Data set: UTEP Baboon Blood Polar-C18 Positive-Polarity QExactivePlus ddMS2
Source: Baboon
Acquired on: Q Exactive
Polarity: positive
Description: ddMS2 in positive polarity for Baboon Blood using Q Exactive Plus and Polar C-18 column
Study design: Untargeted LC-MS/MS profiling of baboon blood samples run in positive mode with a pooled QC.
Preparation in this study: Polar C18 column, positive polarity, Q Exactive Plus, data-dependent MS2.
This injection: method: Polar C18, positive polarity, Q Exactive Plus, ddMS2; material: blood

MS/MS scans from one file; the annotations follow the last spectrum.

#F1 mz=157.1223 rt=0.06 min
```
- (55.0545, 425) (C4H7+)
- (57.0338, 144) (C3H5O+)
- (57.0702, 153) (C4H9+)
- (67.0543, 267) (C5H7+ (C4H10O2 lost))
- (69.0699, 999) (C5H9+ (C4H8O2 lost))
- (71.0492, 114) (C4H7O+ (C5H10O lost))
- (71.0856, 94) (C5H11+ (C4H6O2 lost))
- (73.0284, 101) (C3H5O2+ (C6H12 lost))
- (79.0542, 269) (C6H7+ (C3H10O2 lost))
- (81.0699, 290) (C6H9+ (C3H8O2 lost))
- (83.0491, 375) (C5H7O+ (C4H10O lost))
- (83.0855, 165) (C6H11+ (C3H6O2 lost))
- (84.0807, 88)
- (86.0964, 84)
- (93.0699, 551) (C7H9+ (C2H8O2 lost))
- (95.0855, 971) (C7H11+ (C2H6O2 lost))
- (96.0888, 117)
- (97.0076, 190)
- (97.0648, 413) (C6H9O+ (C3H8O lost))
- (97.1012, 393) (C7H13+ (C2H4O2 lost))
- (106.9919, 363)
- (110.1044, 93)
- (111.0805, 127) (C7H11O+ (C2H6O lost))
- (111.9682, 88)
- (112.1120, 77)
- (113.0960, 91) (C7H13O+ (C2H4O lost))
- (113.9637, 107)
- (115.9640, 141)
- (116.1069, 89)
- (121.1011, 311) (C9H13+ (2 H2O lost))
- (125.0025, 971)
- (131.9743, 73)
- (133.9746, 82)
- (139.0755, 152)
- (139.1117, 453) (C9H15O+ (H2O lost))
- (157.1222, 440) (C9H17O2+ (precursor))
```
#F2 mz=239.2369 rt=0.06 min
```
- (55.0546, 177) (C4H7+)
- (57.0338, 102) (C3H5O+)
- (57.0702, 933) (C4H9+)
- (67.0544, 399) (C5H7+)
- (69.0700, 310) (C5H9+)
- (71.0493, 53) (C4H7O+)
- (71.0856, 705) (C5H11+)
- (79.0543, 45) (C6H7+)
- (81.0699, 684) (C6H9+)
- (82.0732, 53)
- (83.0855, 442) (C6H11+)
- (85.0648, 62) (C5H9O+)
- (85.1012, 365) (C6H13+)
- (93.0698, 54) (C7H9+)
- (95.0855, 999) (C7H11+)
- (96.0889, 69)
- (97.1013, 221) (C7H13+)
- (99.0805, 64) (C6H11O+)
- (107.0856, 44) (C8H11+)
- (109.1012, 438) (C8H13+)
- (110.1042, 39)
- (111.1169, 49) (C8H15+)
- (121.1010, 45) (C9H13+)
- (123.1169, 170) (C9H15+)
- (125.0153, 207)
- (126.9721, 43)
- (127.0125, 60)
- (137.1327, 51) (C10H17+)
- (179.0621, 161)
- (181.0594, 53)
- (203.1799, 44)
- (207.0572, 173)
- (209.0542, 62)
- (220.0889, 209)
- (222.0860, 56)
- (239.2375, 46) (C16H31O+ (precursor))
```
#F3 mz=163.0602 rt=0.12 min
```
- (55.0545, 92) (C4H7+)
- (57.0338, 131) (C3H5O+)
- (67.0544, 97) (C5H7+ (CH4O5 lost))
- (69.0336, 200) (C4H5O+ (C2H6O4 lost))
- (71.0492, 220) (C4H7O+ (C2H4O4 lost))
- (73.0285, 139) (C3H5O2+ (C3H6O3 lost))
- (75.0441, 99) (C3H7O2+ (C3H4O3 lost))
- (79.0542, 224)
- (81.0335, 95) (C5H5O+ (CH6O4 lost))
- (81.0699, 237)
- (83.0128, 489) (C4H3O2+ (C2H8O3 lost))
- (83.0491, 529) (C5H7O+ (CH4O4 lost))
- (85.0284, 138) (C4H5O2+ (C2H6O3 lost))
- (87.0441, 80) (C4H7O2+ (C2H4O3 lost))
- (91.0542, 166)
- (93.0699, 470)
- (95.0855, 133)
- (99.0441, 541) (C5H7O2+ (CH2O2 + H2O lost))
- (105.0334, 71)
- (105.0700, 65)
- (107.0493, 89)
- (107.0855, 389)
- (114.9564, 99)
- (116.9727, 94)
- (117.0546, 999) (C5H9O3+ (CH2O2 lost))
- (117.9798, 105)
- (118.0651, 101)
- (121.1012, 300)
- (127.0389, 133) (C6H7O3+ (2 H2O lost))
- (132.9666, 64)
- (135.0809, 76)
- (135.1169, 70)
- (136.0759, 130)
- (139.9822, 255)
- (140.9726, 69)
- (146.0241, 64)
```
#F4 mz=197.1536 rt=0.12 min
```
- (55.0546, 197) (C4H7+)
- (57.0338, 175) (C3H5O+)
- (57.0702, 248) (C4H9+)
- (67.0544, 411) (C5H7+)
- (69.0700, 352) (C5H9+)
- (71.0492, 320) (C4H7O+)
- (71.0856, 230) (C5H11+)
- (81.0699, 775) (C6H9+)
- (83.0855, 260) (C6H11+)
- (85.0284, 418) (C4H5O2+)
- (93.0699, 221) (C7H9+)
- (95.0855, 999) (C7H11+)
- (97.0648, 186) (C6H9O+)
- (97.1012, 229) (C7H13+)
- (99.0805, 197) (C6H11O+ (C6H10O lost))
- (105.0700, 184) (C8H9+ (C4H12O2 lost))
- (107.0856, 183) (C8H11+ (C4H10O2 lost))
- (109.1012, 405) (C8H13+ (C4H8O2 lost))
- (113.0823, 233)
- (113.9636, 194)
- (119.0855, 249) (C9H11+ (C3H10O2 lost))
- (125.0233, 215)
- (125.9642, 301)
- (131.9510, 229)
- (133.1013, 229) (C10H13+ (C2H8O2 lost))
- (135.1170, 194) (C10H15+ (C2H6O2 lost))
- (137.0822, 426)
- (149.9614, 350)
- (153.0911, 470) (C9H13O2+ (C3H8 lost))
- (155.0929, 304)
- (161.1324, 370) (C12H17+ (2 H2O lost))
- (172.9776, 453)
- (179.0929, 796)
- (179.1431, 209) (C12H19O+ (H2O lost))
- (181.0856, 228)
- (197.1532, 329) (C12H21O2+ (precursor))
```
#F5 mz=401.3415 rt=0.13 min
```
- (57.0702, 104) (C4H9+)
- (69.0700, 106) (C5H9+)
- (71.0858, 124) (C5H11+)
- (81.0700, 157) (C6H9+)
- (83.0856, 78) (C6H11+)
- (85.1011, 31) (C6H13+)
- (93.0700, 35) (C7H9+)
- (95.0856, 176) (C7H11+)
- (97.1011, 74) (C7H13+)
- (101.0600, 39) (C5H9O2+)
- (107.0856, 40) (C8H11+)
- (109.1009, 145) (C8H13+)
- (111.0441, 29) (C6H7O2+)
- (121.0650, 33) (C8H9O+)
- (121.1010, 80) (C9H13+)
- (131.0853, 29) (C10H11+)
- (135.1167, 30) (C10H15+)
- (137.1323, 29) (C10H17+)
- (145.1013, 27) (C11H13+)
- (147.1169, 42) (C11H15+)
- (149.1315, 28)
- (157.1010, 39) (C12H13+)
- (159.1169, 93) (C12H15+)
- (173.1324, 32) (C13H17+)
- (175.1113, 92) (C12H15O+)
- (177.1276, 30) (C12H17O+)
- (185.1330, 36) (C14H17+)
- (199.1480, 30) (C15H19+)
- (229.1593, 31) (C16H21O+)
- (247.2433, 30)
- (253.1960, 30)
- (365.3195, 156) (C27H41+ (2 H2O lost))
- (366.3246, 31)
- (383.3306, 278) (C27H43O+ (H2O lost))
- (384.3332, 37)
- (401.3412, 999) (C27H45O2+ (precursor))
```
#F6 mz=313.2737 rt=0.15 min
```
- (55.0547, 175) (C4H7+)
- (57.0337, 137) (C3H5O+)
- (57.0702, 759) (C4H9+)
- (67.0544, 334) (C5H7+)
- (69.0699, 335) (C5H9+)
- (71.0494, 60) (C4H7O+)
- (71.0856, 663) (C5H11+)
- (81.0700, 528) (C6H9+)
- (83.0855, 485) (C6H11+)
- (85.0646, 58) (C5H9O+)
- (85.1013, 330) (C6H13+)
- (91.0542, 560) (C7H7+)
- (95.0855, 999) (C7H11+)
- (96.0888, 117)
- (97.1012, 404) (C7H13+)
- (107.0857, 87) (C8H11+)
- (109.1013, 511) (C8H13+)
- (110.1049, 45)
- (111.1168, 155) (C8H15+)
- (121.1011, 48) (C9H13+)
- (123.1171, 248) (C9H15+)
- (133.1017, 59) (C10H13+)
- (135.1168, 52) (C10H15+)
- (137.1325, 123) (C10H17+)
- (149.0231, 162)
- (149.1322, 50) (C11H17+)
- (161.1323, 51) (C12H17+)
- (218.8686, 169)
- (235.2419, 49) (C17H31+ (C2H6O3 lost))
- (239.2366, 52) (C16H31O+ (C3H6O2 lost))
- (253.2523, 59) (C17H33O+ (C2H4O2 lost))
- (271.2628, 50) (C17H35O2+ (C2H2O lost))
- (277.2152, 45)
- (295.2273, 52)
- (308.9000, 121)
- (313.2739, 593) (C19H37O3+ (precursor))
```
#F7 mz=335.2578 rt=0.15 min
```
- (57.0701, 50) (C4H9+)
- (67.0544, 155) (C5H7+)
- (69.0699, 113) (C5H9+)
- (71.0855, 47) (C5H11+)
- (79.0542, 48) (C6H7+)
- (81.0699, 324) (C6H9+)
- (83.0854, 93) (C6H11+)
- (93.0696, 128) (C7H9+)
- (95.0856, 287) (C7H11+)
- (97.0646, 36) (C6H9O+)
- (97.1010, 37) (C7H13+)
- (105.0698, 134) (C8H9+)
- (107.0854, 123) (C8H11+)
- (109.1009, 138) (C8H13+)
- (119.0854, 126) (C9H11+)
- (121.0651, 38)
- (121.1011, 132) (C9H13+)
- (123.1171, 133) (C9H15+)
- (131.0857, 90) (C10H11+)
- (133.1009, 132) (C10H13+)
- (135.1168, 138) (C10H15+)
- (145.1013, 98) (C11H13+)
- (147.1173, 157) (C11H15+)
- (149.0229, 46)
- (149.1331, 43) (C11H17+)
- (159.1167, 96) (C12H15+)
- (161.1321, 118) (C12H17+)
- (173.1324, 51) (C13H17+)
- (175.1477, 38) (C13H19+)
- (205.1579, 34)
- (261.2215, 39)
- (289.2529, 110) (C20H33O+ (CH2O2 lost))
- (299.2365, 161)
- (317.2476, 999) (C21H33O2+ (H2O lost))
- (318.2516, 264)
- (335.2594, 304) (C21H35O3+ (precursor))
```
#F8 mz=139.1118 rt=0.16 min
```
- (54.9472, 54)
- (55.0181, 60) (C3H3O+ (C6H12 lost))
- (55.0546, 167) (C4H7+ (C5H8O lost))
- (57.0338, 74) (C3H5O+ (C6H10 lost))
- (67.0543, 160) (C5H7+ (C4H8O lost))
- (69.0336, 88) (C4H5O+ (C5H10 lost))
- (69.0700, 216) (C5H9+ (C4H6O lost))
- (70.9418, 134)
- (71.0492, 56) (C4H7O+ (C5H8 lost))
- (79.0543, 241) (C6H7+ (C3H8O lost))
- (81.0699, 194) (C6H9+ (C3H6O lost))
- (83.0491, 584) (C5H7O+ (C4H8 lost))
- (83.0856, 69) (C6H11+ (C3H4O lost))
- (88.9523, 115)
- (93.0699, 392) (C7H9+ (C2H6O lost))
- (95.0492, 100) (C6H7O+ (C3H8 lost))
- (95.0602, 68)
- (95.0855, 255) (C7H11+ (C2H4O lost))
- (96.0889, 49)
- (97.0648, 436) (C6H9O+ (C3H6 lost))
- (98.0719, 102)
- (99.0553, 59)
- (110.0601, 66)
- (111.0442, 112)
- (111.0804, 78) (C7H11O+ (C2H4 lost))
- (111.9683, 360)
- (112.0395, 49)
- (112.0759, 72)
- (116.9658, 62)
- (116.9719, 298)
- (121.0283, 99)
- (121.0649, 78)
- (121.1012, 194) (C9H13+ (H2O lost))
- (122.0711, 71)
- (129.9790, 190)
- (139.1118, 999) (C9H15O+ (precursor))
```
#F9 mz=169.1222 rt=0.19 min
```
- (55.0545, 189) (C4H7+)
- (57.0338, 307) (C3H5O+)
- (57.0702, 176) (C4H9+)
- (67.0544, 662) (C5H7+)
- (69.0700, 267) (C5H9+)
- (71.0128, 164) (C3H3O2+ (C7H14 lost))
- (71.0492, 235) (C4H7O+ (C6H10O lost))
- (71.0856, 246) (C5H11+ (C5H6O2 lost))
- (72.0444, 145)
- (79.0542, 189) (C6H7+ (C4H10O2 lost))
- (81.0699, 999) (C6H9+ (C4H8O2 lost))
- (83.0491, 171) (C5H7O+ (C5H10O lost))
- (83.0855, 169) (C6H11+ (C4H6O2 lost))
- (85.0284, 206) (C4H5O2+ (C6H12 lost))
- (85.0648, 216) (C5H9O+ (C5H8O lost))
- (91.0542, 122) (C7H7+ (C3H10O2 lost))
- (93.0699, 145) (C7H9+ (C3H8O2 lost))
- (95.0491, 155) (C6H7O+ (C4H10O lost))
- (95.0855, 869) (C7H11+ (C3H6O2 lost))
- (99.0441, 118) (C5H7O2+ (C5H10 lost))
- (99.0805, 194) (C6H11O+ (C4H6O lost))
- (105.0699, 192) (C8H9+ (C2H8O2 lost))
- (107.0855, 296) (C8H11+ (C2H6O2 lost))
- (109.0648, 173) (C7H9O+ (C3H8O lost))
- (109.1012, 447) (C8H13+ (C2H4O2 lost))
- (111.0917, 118)
- (123.0804, 251) (C8H11O+ (C2H6O lost))
- (123.1169, 259) (C9H15+ (CH2O2 lost))
- (125.0962, 202) (C8H13O+ (C2H4O lost))
- (128.9507, 296)
- (133.1012, 266) (C10H13+ (2 H2O lost))
- (139.1118, 173) (C9H15O+ (CH2O lost))
- (146.9615, 289)
- (151.0755, 134)
- (151.1117, 235) (C10H15O+ (H2O lost))
- (169.1218, 299) (C10H17O2+ (precursor))
```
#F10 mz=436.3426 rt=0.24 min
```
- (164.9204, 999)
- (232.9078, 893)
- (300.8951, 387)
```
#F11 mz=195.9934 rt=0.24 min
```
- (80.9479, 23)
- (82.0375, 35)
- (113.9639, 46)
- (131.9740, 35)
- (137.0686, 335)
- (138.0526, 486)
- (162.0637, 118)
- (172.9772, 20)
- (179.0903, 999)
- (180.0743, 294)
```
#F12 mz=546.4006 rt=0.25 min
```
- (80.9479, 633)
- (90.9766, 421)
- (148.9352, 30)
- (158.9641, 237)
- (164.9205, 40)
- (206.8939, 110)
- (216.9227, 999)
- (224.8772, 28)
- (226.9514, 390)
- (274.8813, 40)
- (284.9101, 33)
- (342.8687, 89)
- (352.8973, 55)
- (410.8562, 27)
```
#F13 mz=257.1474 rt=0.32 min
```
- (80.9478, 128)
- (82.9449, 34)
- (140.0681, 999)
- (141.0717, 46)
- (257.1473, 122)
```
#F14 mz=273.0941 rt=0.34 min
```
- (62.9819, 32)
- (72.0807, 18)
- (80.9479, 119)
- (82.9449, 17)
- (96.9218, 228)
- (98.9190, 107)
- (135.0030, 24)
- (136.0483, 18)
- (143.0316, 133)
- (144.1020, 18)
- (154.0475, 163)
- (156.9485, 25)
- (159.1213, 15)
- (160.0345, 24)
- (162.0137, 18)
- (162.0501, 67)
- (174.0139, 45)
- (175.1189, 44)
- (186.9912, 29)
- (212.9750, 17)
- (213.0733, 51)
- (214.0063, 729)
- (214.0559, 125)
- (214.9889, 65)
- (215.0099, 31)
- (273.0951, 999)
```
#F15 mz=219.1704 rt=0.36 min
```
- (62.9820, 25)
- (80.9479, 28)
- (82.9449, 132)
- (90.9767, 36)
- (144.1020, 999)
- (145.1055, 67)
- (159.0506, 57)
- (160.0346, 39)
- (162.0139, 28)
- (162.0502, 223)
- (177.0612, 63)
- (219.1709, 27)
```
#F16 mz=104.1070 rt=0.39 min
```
- (56.0498, 7) (C3H6N+ (C2H8O lost))
- (58.0654, 165) (C3H8N+ dimethyliminium)
- (59.0688, 6)
- (60.0810, 119) (C3H10N+ protonated trimethylamine)
- (61.0109, 14)
- (85.0285, 5)
- (104.1069, 999) (C5H14NO+ (precursor))
```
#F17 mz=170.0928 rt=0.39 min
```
- (55.0546, 22)
- (72.0444, 48) (C3H6NO+ (C4H6N2O lost))
- (81.0699, 29)
- (83.0855, 22)
- (84.0444, 35)
- (89.0709, 102) (C3H9N2O+ (C4H3NO lost))
- (95.0856, 29)
- (96.0682, 22)
- (97.0761, 20) (C5H9N2+ (C2H3NO2 lost))
- (100.1121, 35)
- (109.0761, 162) (C6H9N2+ (CH3NO2 lost))
- (124.0870, 999) (C6H10N3+ (CH2O2 lost))
- (125.0709, 165) (C6H9N2O+ (CH3NO lost))
- (125.0901, 58)
- (128.0218, 34)
- (128.9508, 83)
- (130.0499, 62)
- (130.0864, 26)
- (146.9614, 86)
- (147.9451, 23)
- (148.0181, 34)
- (151.0479, 186)
- (152.0319, 92)
- (170.0931, 574) (C7H12N3O2+ (precursor))
```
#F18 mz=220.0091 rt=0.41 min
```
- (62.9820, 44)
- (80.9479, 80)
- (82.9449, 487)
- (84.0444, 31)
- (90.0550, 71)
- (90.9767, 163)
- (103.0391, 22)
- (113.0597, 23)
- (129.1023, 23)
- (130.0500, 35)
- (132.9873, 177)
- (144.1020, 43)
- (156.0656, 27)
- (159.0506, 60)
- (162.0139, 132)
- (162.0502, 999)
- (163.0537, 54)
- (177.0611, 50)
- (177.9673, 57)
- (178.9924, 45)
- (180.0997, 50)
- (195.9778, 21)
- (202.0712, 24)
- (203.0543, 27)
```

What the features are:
F1 (157.1223): Likely formula C9H16O2 ([M+H]+, ion C9H17O2+). Likely class: Lactones. Estimated probability 0.90.
Candidates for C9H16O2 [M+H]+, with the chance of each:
- 0.28 Delta-nonalactone, CCCCC1CCCC(=O)O1
- 0.14 -Nonanolactone, CCCCCC1CCC(=O)O1
- 0.05 3-Methyl-4-octanolide, CCCCC1OC(=O)CC1C
- 0.03 4-Hydroxynonenal, CCCCCC(O)C=CC=O
- 0.50 other
F2 (239.2369): Ion formula C16H31O+; adduct and structure open. Likely class: Fatty Acyls.
F3 (163.0602): Ion formula C6H11O5+; adduct and structure open.
F4 (197.1536): Ion formula C12H21O2+; adduct and structure open. Estimated probability 0.98.
F5 (401.3415): Ion formula C27H45O2+; adduct and structure open. Likely class: Steroids and steroid derivatives.
F6 (313.2737): Ion formula C19H37O3+; adduct and structure open. Estimated probability 1.00.
F7 (335.2578): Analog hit: FA 20:3 | [M+H-H2O]+ | delta +46.0055 | +CH2O2. That gives C21H35O3+. Treat the relationship as a lead only.
F8 (139.1118): Ion formula C9H15O+; adduct and structure open.
Candidates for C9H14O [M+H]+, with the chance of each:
- 0.25 2,4-Nonadienal, CCCCC=CC=CC=O
- 0.75 other
F9 (169.1222): Ion formula C10H17O2+; adduct and structure open.
F10 (436.3426): No confident match or formula.
F11 (195.9934): Unknown.
F12 (546.4006): No annotation.
F13 (257.1474): Unassigned.
F14 (273.0941): No annotation.
F15 (219.1704): Unknown.
F16 (104.1070): Best structure, with high confidence: Choline, C[N+](C)(C)CCO (C5H14NO, [M]+). Likely class: Organonitrogen compounds.
Candidates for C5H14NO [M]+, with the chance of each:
- 0.92 Choline, C[N+](C)(C)CCO
- 0.08 other
F17 (170.0928): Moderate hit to 1-Methyl-L-histidine, Cn1cnc(CC(N)C(=O)O)c1; C7H11N3O2 as [M+H]+. The formula is firmer than the structure. Ambiguous: 3-methylhistidine (Cn1cncc1CC(N)C(=O)O) fits too. Class: Carboxylic acids and derivatives.
F18 (220.0091): Unassigned.
